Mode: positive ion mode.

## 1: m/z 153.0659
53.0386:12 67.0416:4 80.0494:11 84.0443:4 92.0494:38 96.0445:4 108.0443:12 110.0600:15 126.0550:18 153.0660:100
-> Level 3: C7H8N2O2 | [M+H]+ | N=C(O)c1cn(C)ccc1=O or isomer. RT = 745 s.
Peaks:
m/z 53.0386 C4H5+ (loss of C3H4N2O2)
m/z 80.0494 C5H6N+ (loss of C2H3NO2)
m/z 84.0443 C4H6NO+ (loss of C3H3NO)
m/z 92.0494 C6H6N+ (loss of CH3NO2)
m/z 108.0443 C6H6NO+ (loss of CH3NO)
m/z 153.0660 C7H9N2O2+ precursor

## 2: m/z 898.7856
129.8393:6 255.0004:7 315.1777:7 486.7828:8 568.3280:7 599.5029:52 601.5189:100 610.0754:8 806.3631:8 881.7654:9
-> Level 3: TG 54:5 | C57H100O6 | [M+NH4]+. Sum composition; the individual chains are not resolved. RT = 767 s.
Peaks:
m/z 599.5029 C39H67O4+
m/z 601.5189 C39H69O4+

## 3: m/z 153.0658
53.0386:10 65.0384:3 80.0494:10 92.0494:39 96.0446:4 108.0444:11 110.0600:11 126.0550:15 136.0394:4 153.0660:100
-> [M+H]+ of C7H8N2O2; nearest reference Cn1ccc(=O)c(C(=N)O)c1, or a close isomer. RT = 758 s.
Peaks:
m/z 53.0386 C4H5+ (loss of C3H4N2O2)
m/z 80.0494 C5H6N+ (loss of C2H3NO2)
m/z 92.0494 C6H6N+ (loss of CH3NO2)
m/z 108.0444 C6H6NO+ (loss of CH3NO)
m/z 136.0394 C7H6NO2+ (loss of NH3)
m/z 153.0660 C7H9N2O2+ precursor

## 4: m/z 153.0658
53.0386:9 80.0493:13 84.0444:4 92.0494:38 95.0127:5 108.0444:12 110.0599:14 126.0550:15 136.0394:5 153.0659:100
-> [M+H]+ of C7H8N2O2; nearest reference Cn1ccc(=O)c(C(=N)O)c1, or a close isomer. RT = 665 s.
Peaks:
m/z 53.0386 C4H5+ (loss of C3H4N2O2)
m/z 80.0493 C5H6N+ (loss of C2H3NO2)
m/z 84.0444 C4H6NO+ (loss of C3H3NO)
m/z 92.0494 C6H6N+ (loss of CH3NO2)
m/z 95.0127 C5H3O2+ (loss of C2H6N2)
m/z 108.0444 C6H6NO+ (loss of CH3NO)
m/z 136.0394 C7H6NO2+ (loss of NH3)
m/z 153.0659 C7H9N2O2+ precursor

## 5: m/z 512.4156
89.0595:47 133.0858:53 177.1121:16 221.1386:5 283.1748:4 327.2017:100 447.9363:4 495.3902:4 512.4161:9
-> Likely formula C26H54O8 ([M+NH4]+, ion C26H58NO8+). Likely class: Organooxygen compounds. Estimated probability 0.95. RT = 738 s.
Peaks:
m/z 89.0595 C4H9O2+
m/z 133.0858 C6H13O3+
m/z 177.1121 C8H17O4+
m/z 221.1386 C10H21O5+
m/z 283.1748 C12H27O7+
m/z 327.2017 C14H31O8+ (loss of C12H27N)
m/z 512.4161 C26H58NO8+ precursor
Possible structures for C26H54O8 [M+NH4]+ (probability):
Dodecylheptaglycol, CCCCCCCCCCCCOCCOCCOCCOCCOCCOCCOCCO, p=18%
CCCCCCCCCCC(C)OCCOCCOCCOCCOCCOCCOCCO (in silico), p=7%
CCCCCCCC(CCCC)OCCOCCOCCOCCOCCOCCOCCO, p=6%
other, p=69%

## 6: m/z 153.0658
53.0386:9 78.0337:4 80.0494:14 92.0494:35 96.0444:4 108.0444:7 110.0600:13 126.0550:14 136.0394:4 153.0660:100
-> N1-Methyl-2-pyridone-5-carboxamide, Cn1cc(C(N)=O)ccc1=O or a close isomer (C7H8N2O2, [M+H]+). Estimated probability 0.96. RT = 676 s.
Peaks:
m/z 53.0386 C4H5+ (loss of C3H4N2O2)
m/z 78.0337 C5H4N+ (loss of C2H5NO2)
m/z 80.0494 C5H6N+ (loss of C2H3NO2)
m/z 92.0494 C6H6N+ (loss of CH3NO2)
m/z 96.0444 C5H6NO+ (loss of C2H3NO)
m/z 108.0444 C6H6NO+ (loss of CH3NO)
m/z 110.0600 C6H8NO+ (loss of HNCO)
m/z 126.0550 C6H8NO2+ (loss of HCN)
m/z 136.0394 C7H6NO2+ (loss of NH3)
m/z 153.0660 C7H9N2O2+ precursor
Possible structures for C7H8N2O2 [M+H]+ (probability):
N1-Methyl-2-pyridone-5-carboxamide, Cn1cc(C(N)=O)ccc1=O, p=48%
other, p=52%

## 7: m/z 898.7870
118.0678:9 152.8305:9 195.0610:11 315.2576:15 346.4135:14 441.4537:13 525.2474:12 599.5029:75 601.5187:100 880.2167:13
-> Lipid: TG 54:5 (C57H100O6, [M+NH4]+). Sum composition; the individual chains are not resolved. RT = 758 s.
Peaks:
m/z 599.5029 C39H67O4+
m/z 601.5187 C39H69O4+

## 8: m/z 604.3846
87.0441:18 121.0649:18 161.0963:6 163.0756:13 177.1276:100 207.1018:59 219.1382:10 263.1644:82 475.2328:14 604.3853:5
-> Cc1cc(CCC(=O)OCCOCCOCCOC(=O)CCc2cc(C)c(O)c(C(C)(C)C)c2)cc(C(C)(C)C)c1O or a close isomer (C34H50O8, [M+NH4]+). Estimated probability 0.93. RT = 719 s.
Peaks:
m/z 87.0441 C4H7O2+
m/z 121.0649 C8H9O+
m/z 161.0963 C11H13O+
m/z 163.0756 C10H11O2+
m/z 177.1276 C12H17O+
m/z 207.1018 C12H15O3+
m/z 219.1382 C14H19O2+
m/z 263.1644 C16H23O3+
m/z 475.2328 C26H35O8+ (loss of C8H19N)
m/z 604.3853 C34H54NO8+ precursor
Possible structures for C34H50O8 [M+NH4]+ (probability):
Cc1cc(CCC(=O)OCCOCCOCCOC(=O)CCc2cc(C)c(O)c(C(C)(C)C)c2)cc(C(C)(C)C)c1O, p=45%
other, p=55%

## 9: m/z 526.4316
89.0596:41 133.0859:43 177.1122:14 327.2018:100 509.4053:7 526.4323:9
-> Likely formula C27H56O8 ([M+NH4]+, ion C27H60NO8+). Likely class: Organooxygen compounds. Estimated probability 0.91. RT = 763 s.
Peaks:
m/z 327.2018 C14H31O8+ (loss of C13H29N)
m/z 509.4053 C27H57O8+ (loss of NH3)
m/z 526.4323 C27H60NO8+ precursor

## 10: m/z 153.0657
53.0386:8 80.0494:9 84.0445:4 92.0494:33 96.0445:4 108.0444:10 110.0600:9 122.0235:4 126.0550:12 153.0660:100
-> Ion formula C7H9N2O2+; adduct and structure open. Estimated probability 1.00. RT = 630 s.
Peaks:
m/z 53.0386 C4H5+ (loss of C3H4N2O2)
m/z 80.0494 C5H6N+ (loss of C2H3NO2)
m/z 84.0445 C4H6NO+ (loss of C3H3NO)
m/z 92.0494 C6H6N+ (loss of CH3NO2)
m/z 96.0445 C5H6NO+ (loss of C2H3NO)
m/z 108.0444 C6H6NO+ (loss of CH3NO)
m/z 110.0600 C6H8NO+ (loss of HNCO)
m/z 122.0235 C6H4NO2+ (loss of CH5N)
m/z 126.0550 C6H8NO2+ (loss of HCN)
m/z 153.0660 C7H9N2O2+ precursor

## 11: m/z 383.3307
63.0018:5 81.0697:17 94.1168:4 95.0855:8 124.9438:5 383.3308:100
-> Ion formula C27H43O+; adduct and structure open. Estimated probability 0.95. RT = 659 s.
Peaks:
m/z 81.0697 C6H9+
m/z 95.0855 C7H11+
m/z 383.3308 C27H43O+ precursor
Possible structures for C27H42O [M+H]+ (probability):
3,5-cholestadien-7-one, CC(C)CCCC(C)C1CCC2C3C(=O)C=C4C=CCCC4(C)C3CCC12C, p=43%
CC(C)CCCC(C)C1CCC2C3C(C=O)=C4C=CCCC4(C)C3CCC12C, p=12%
CC(C)CCCC(C)C1CCC2C3C(=O)C=C4CC=CCC4(C)C3CCC12C (in silico), p=3%
other, p=42%

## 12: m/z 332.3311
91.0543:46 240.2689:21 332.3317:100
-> Ion formula C23H42N+; adduct and structure open. Estimated probability 1.00. RT = 731 s.
Peaks:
m/z 91.0543 C7H7+
m/z 240.2689 C16H34N+ (loss of C7H8)
m/z 332.3317 C23H42N+ precursor

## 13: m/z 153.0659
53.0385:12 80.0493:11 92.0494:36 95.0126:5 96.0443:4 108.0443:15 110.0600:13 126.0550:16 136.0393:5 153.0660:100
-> [M+H]+ of C7H8N2O2; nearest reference Cn1ccc(=O)c(C(=N)O)c1, or a close isomer. The spectrum does not separate it from N1-Methyl-2-pyridone-5-carboxamide (Cn1cc(C(=N)O)ccc1=O). RT = 752 s.
Peaks:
m/z 53.0385 C4H5+ (loss of C3H4N2O2)
m/z 80.0493 C5H6N+ (loss of C2H3NO2)
m/z 92.0494 C6H6N+ (loss of CH3NO2)
m/z 95.0126 C5H3O2+ (loss of C2H6N2)
m/z 108.0443 C6H6NO+ (loss of CH3NO)
m/z 136.0393 C7H6NO2+ (loss of NH3)
m/z 153.0660 C7H9N2O2+ precursor

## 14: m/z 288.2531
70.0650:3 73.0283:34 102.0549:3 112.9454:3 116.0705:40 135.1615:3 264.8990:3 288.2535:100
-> Ion formula C16H34NO3+; adduct and structure open. Estimated probability 0.99. RT = 608 s.
Peaks:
m/z 70.0650 C4H8N+
m/z 73.0283 C3H5O2+
m/z 102.0549 C4H8NO2+ (loss of C12H26O)
m/z 116.0705 C5H10NO2+ (loss of C11H24O)
m/z 288.2535 C16H34NO3+ precursor

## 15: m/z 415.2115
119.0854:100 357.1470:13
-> Ion formula C24H31O6+; adduct and structure open. Estimated probability 0.92. RT = 628 s.
Peaks:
m/z 119.0854 C9H11+
Possible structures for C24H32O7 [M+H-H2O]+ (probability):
Schizandrin, COc1cc2c(c(OC)c1OC)-c1c(cc(OC)c(OC)c1OC)CC(C)(O)C(C)C2, p=30%
other, p=70%

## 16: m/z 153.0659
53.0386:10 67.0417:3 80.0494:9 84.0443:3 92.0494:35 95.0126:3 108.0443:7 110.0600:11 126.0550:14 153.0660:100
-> [M+H]+ of C7H8N2O2; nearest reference c1cc(=O)c(C(=N)O)cn1C, or a close isomer. RT = 598 s.
Peaks:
m/z 53.0386 C4H5+ (loss of C3H4N2O2)
m/z 80.0494 C5H6N+ (loss of C2H3NO2)
m/z 84.0443 C4H6NO+ (loss of C3H3NO)
m/z 92.0494 C6H6N+ (loss of CH3NO2)
m/z 95.0126 C5H3O2+ (loss of C2H6N2)
m/z 108.0443 C6H6NO+ (loss of CH3NO)
m/z 153.0660 C7H9N2O2+ precursor

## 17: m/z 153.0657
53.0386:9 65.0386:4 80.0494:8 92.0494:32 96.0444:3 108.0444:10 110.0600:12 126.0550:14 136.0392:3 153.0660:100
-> N1-Methyl-2-pyridone-5-carboxamide, Cn1cc(C(N)=O)ccc1=O or a close isomer (C7H8N2O2, [M+H]+). Estimated probability 0.96. RT = 661 s.
Peaks:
m/z 53.0386 C4H5+ (loss of C3H4N2O2)
m/z 65.0386 C5H5+ (loss of C2H4N2O2)
m/z 80.0494 C5H6N+ (loss of C2H3NO2)
m/z 92.0494 C6H6N+ (loss of CH3NO2)
m/z 96.0444 C5H6NO+ (loss of C2H3NO)
m/z 108.0444 C6H6NO+ (loss of CH3NO)
m/z 110.0600 C6H8NO+ (loss of HNCO)
m/z 126.0550 C6H8NO2+ (loss of HCN)
m/z 136.0392 C7H6NO2+ (loss of NH3)
m/z 153.0660 C7H9N2O2+ precursor
Possible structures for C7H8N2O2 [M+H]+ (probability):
N1-Methyl-2-pyridone-5-carboxamide, Cn1cc(C(N)=O)ccc1=O, p=48%
other, p=52%

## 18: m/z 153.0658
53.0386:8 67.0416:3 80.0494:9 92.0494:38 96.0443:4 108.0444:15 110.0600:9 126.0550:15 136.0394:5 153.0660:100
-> C7H8N2O2, [M+H]+: Cn1ccc(=O)c(C(=N)O)c1 or an isomer (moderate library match). RT = 731 s.
Peaks:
m/z 53.0386 C4H5+ (loss of C3H4N2O2)
m/z 80.0494 C5H6N+ (loss of C2H3NO2)
m/z 92.0494 C6H6N+ (loss of CH3NO2)
m/z 108.0444 C6H6NO+ (loss of CH3NO)
m/z 136.0394 C7H6NO2+ (loss of NH3)
m/z 153.0660 C7H9N2O2+ precursor

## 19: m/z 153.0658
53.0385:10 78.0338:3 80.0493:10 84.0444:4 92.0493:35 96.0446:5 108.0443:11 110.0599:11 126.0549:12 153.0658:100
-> C7H8N2O2, [M+H]+: Cn1ccc(=O)c(C(=N)O)c1 or an isomer (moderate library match). RT = 710 s.
Peaks:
m/z 53.0385 C4H5+ (loss of C3H4N2O2)
m/z 78.0338 C5H4N+ (loss of C2H5NO2)
m/z 80.0493 C5H6N+ (loss of C2H3NO2)
m/z 84.0444 C4H6NO+ (loss of C3H3NO)
m/z 92.0493 C6H6N+ (loss of CH3NO2)
m/z 108.0443 C6H6NO+ (loss of CH3NO)
m/z 153.0658 C7H9N2O2+ precursor

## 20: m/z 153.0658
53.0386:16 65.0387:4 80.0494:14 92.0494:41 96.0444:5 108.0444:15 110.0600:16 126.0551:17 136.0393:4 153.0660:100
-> N1-Methyl-2-pyridone-5-carboxamide, Cn1cc(C(N)=O)ccc1=O or a close isomer (C7H8N2O2, [M+H]+). Estimated probability 0.96. RT = 616 s.
Peaks:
m/z 53.0386 C4H5+ (loss of C3H4N2O2)
m/z 65.0387 C5H5+ (loss of C2H4N2O2)
m/z 80.0494 C5H6N+ (loss of C2H3NO2)
m/z 92.0494 C6H6N+ (loss of CH3NO2)
m/z 96.0444 C5H6NO+ (loss of C2H3NO)
m/z 108.0444 C6H6NO+ (loss of CH3NO)
m/z 110.0600 C6H8NO+ (loss of HNCO)
m/z 126.0551 C6H8NO2+ (loss of HCN)
m/z 136.0393 C7H6NO2+ (loss of NH3)
m/z 153.0660 C7H9N2O2+ precursor
Possible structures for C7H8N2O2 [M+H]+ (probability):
N1-Methyl-2-pyridone-5-carboxamide, Cn1cc(C(N)=O)ccc1=O, p=48%
other, p=52%

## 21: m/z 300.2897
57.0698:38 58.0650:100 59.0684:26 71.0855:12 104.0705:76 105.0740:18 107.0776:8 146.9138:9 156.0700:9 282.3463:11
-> Ion formula C18H38NO2+; adduct and structure open. Estimated probability 1.00. RT = 636 s.
Peaks:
m/z 57.0698 C4H9+
m/z 58.0650 C3H8N+
m/z 71.0855 C5H11+
m/z 104.0705 C4H10NO2+ (loss of C14H28)
Possible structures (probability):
laurcetium, CCCCCCCCCCCC[N+](C)(C)CC(=O)OCC as [M]+, p=6%
carboxymethyl-dimethyl-tetradecylazanium, CCCCCCCCCCCCCC[N+](C)(C)CC(=O)O as [M+H]+, p=4%
other, p=90%

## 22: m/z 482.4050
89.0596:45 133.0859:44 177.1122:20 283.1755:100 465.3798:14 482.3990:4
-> Likely formula C25H52O7 ([M+NH4]+, ion C25H56NO7+). Estimated probability 0.92. RT = 768 s.
Peaks:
m/z 283.1755 C12H27O7+ (loss of C13H29N)
m/z 482.3990 C25H56NO7+ precursor
Possible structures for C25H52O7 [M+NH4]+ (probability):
CCCCCCCCCCCCCOCCOCCOCCOCCOCCOCCO, p=28%
CCCCCCCCCCCC(C)OCCOCCOCCOCCOCCOCCO (in silico), p=6%
other, p=66%

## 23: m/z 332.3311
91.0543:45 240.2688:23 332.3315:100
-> Ion formula C23H42N+; adduct and structure open. Estimated probability 1.00. RT = 734 s.
Peaks:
m/z 91.0543 C7H7+
m/z 240.2688 C16H34N+ (loss of C7H8)
m/z 332.3315 C23H42N+ precursor

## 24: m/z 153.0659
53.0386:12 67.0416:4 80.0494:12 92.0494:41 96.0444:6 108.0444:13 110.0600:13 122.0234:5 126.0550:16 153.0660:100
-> C7H8N2O2, [M+H]+: Cn1ccc(=O)c(C(=N)O)c1 or an isomer (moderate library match). RT = 672 s.
Peaks:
m/z 53.0386 C4H5+ (loss of C3H4N2O2)
m/z 80.0494 C5H6N+ (loss of C2H3NO2)
m/z 92.0494 C6H6N+ (loss of CH3NO2)
m/z 108.0444 C6H6NO+ (loss of CH3NO)
m/z 153.0660 C7H9N2O2+ precursor

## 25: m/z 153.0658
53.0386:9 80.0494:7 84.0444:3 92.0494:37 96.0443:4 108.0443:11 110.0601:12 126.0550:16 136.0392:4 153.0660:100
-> [M+H]+ of C7H8N2O2; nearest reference Cn1ccc(=O)c(C(=N)O)c1, or a close isomer. RT = 718 s.
Peaks:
m/z 53.0386 C4H5+ (loss of C3H4N2O2)
m/z 80.0494 C5H6N+ (loss of C2H3NO2)
m/z 84.0444 C4H6NO+ (loss of C3H3NO)
m/z 92.0494 C6H6N+ (loss of CH3NO2)
m/z 108.0443 C6H6NO+ (loss of CH3NO)
m/z 136.0392 C7H6NO2+ (loss of NH3)
m/z 153.0660 C7H9N2O2+ precursor

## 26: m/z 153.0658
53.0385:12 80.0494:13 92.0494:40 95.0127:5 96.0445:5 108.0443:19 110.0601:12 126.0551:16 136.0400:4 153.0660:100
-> Level 3: C7H8N2O2 | [M+H]+ | Cn1ccc(=O)c(C(=N)O)c1 or isomer Alternative with the same formula: N1-Methyl-2-pyridone-5-carboxamide (Cn1cc(C(=N)O)ccc1=O). RT = 742 s.
Peaks:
m/z 53.0385 C4H5+ (loss of C3H4N2O2)
m/z 80.0494 C5H6N+ (loss of C2H3NO2)
m/z 92.0494 C6H6N+ (loss of CH3NO2)
m/z 95.0127 C5H3O2+ (loss of C2H6N2)
m/z 108.0443 C6H6NO+ (loss of CH3NO)
m/z 136.0400 C7H6NO2+ (loss of NH3)
m/z 153.0660 C7H9N2O2+ precursor

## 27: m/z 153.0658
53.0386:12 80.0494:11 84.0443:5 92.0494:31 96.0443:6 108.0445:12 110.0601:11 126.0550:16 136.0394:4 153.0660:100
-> N1-Methyl-2-pyridone-5-carboxamide, Cn1cc(C(N)=O)ccc1=O or a close isomer (C7H8N2O2, [M+H]+). Likely class: Pyridines and derivatives. Estimated probability 0.96. RT = 589 s.
Peaks:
m/z 53.0386 C4H5+ (loss of C3H4N2O2)
m/z 80.0494 C5H6N+ (loss of C2H3NO2)
m/z 84.0443 C4H6NO+ (loss of C3H3NO)
m/z 92.0494 C6H6N+ (loss of CH3NO2)
m/z 96.0443 C5H6NO+ (loss of C2H3NO)
m/z 108.0445 C6H6NO+ (loss of CH3NO)
m/z 110.0601 C6H8NO+ (loss of HNCO)
m/z 126.0550 C6H8NO2+ (loss of HCN)
m/z 136.0394 C7H6NO2+ (loss of NH3)
m/z 153.0660 C7H9N2O2+ precursor
Possible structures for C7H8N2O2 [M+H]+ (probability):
N1-Methyl-2-pyridone-5-carboxamide, Cn1cc(C(N)=O)ccc1=O, p=48%
other, p=52%

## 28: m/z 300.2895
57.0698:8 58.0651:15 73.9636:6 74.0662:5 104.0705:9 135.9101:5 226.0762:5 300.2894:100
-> Ion formula C18H38NO2+; adduct and structure open. Estimated probability 1.00. RT = 638 s.
Peaks:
m/z 57.0698 C4H9+
m/z 58.0651 C3H8N+
m/z 104.0705 C4H10NO2+ (loss of C14H28)
m/z 300.2894 C18H38NO2+ precursor

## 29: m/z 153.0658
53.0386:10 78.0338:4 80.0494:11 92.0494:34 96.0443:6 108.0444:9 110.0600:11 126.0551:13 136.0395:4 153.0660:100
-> Level 3: C7H8N2O2 | [M+H]+ | Cn1ccc(=O)c(C(=N)O)c1 or isomer. RT = 595 s.
Peaks:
m/z 53.0386 C4H5+ (loss of C3H4N2O2)
m/z 78.0338 C5H4N+ (loss of C2H5NO2)
m/z 80.0494 C5H6N+ (loss of C2H3NO2)
m/z 92.0494 C6H6N+ (loss of CH3NO2)
m/z 108.0444 C6H6NO+ (loss of CH3NO)
m/z 136.0395 C7H6NO2+ (loss of NH3)
m/z 153.0660 C7H9N2O2+ precursor

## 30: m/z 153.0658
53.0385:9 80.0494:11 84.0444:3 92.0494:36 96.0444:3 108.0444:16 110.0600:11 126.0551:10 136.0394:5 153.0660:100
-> Level 3: C7H8N2O2 | [M+H]+ | c1cn(C)cc(C(=N)O)c1=O or isomer Could also be N1-Methyl-2-pyridone-5-carboxamide (Cn1cc(C(=N)O)ccc1=O). RT = 668 s.
Peaks:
m/z 53.0385 C4H5+ (loss of C3H4N2O2)
m/z 80.0494 C5H6N+ (loss of C2H3NO2)
m/z 84.0444 C4H6NO+ (loss of C3H3NO)
m/z 92.0494 C6H6N+ (loss of CH3NO2)
m/z 108.0444 C6H6NO+ (loss of CH3NO)
m/z 136.0394 C7H6NO2+ (loss of NH3)
m/z 153.0660 C7H9N2O2+ precursor

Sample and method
Organism or sample type: Bifidobacterium longum
MS platform: Orbitrap Fusion Lumos
Preparation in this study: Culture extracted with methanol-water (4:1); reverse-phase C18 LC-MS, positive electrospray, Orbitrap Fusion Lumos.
Run details: method: C18 reverse phase, positive ESI, Orbitrap Fusion Lumos; treatment: cholic acid and deoxycholic acid without GR-7; material: culture; time: 8 hours; extract: methanol-water (4:1)
Dataset: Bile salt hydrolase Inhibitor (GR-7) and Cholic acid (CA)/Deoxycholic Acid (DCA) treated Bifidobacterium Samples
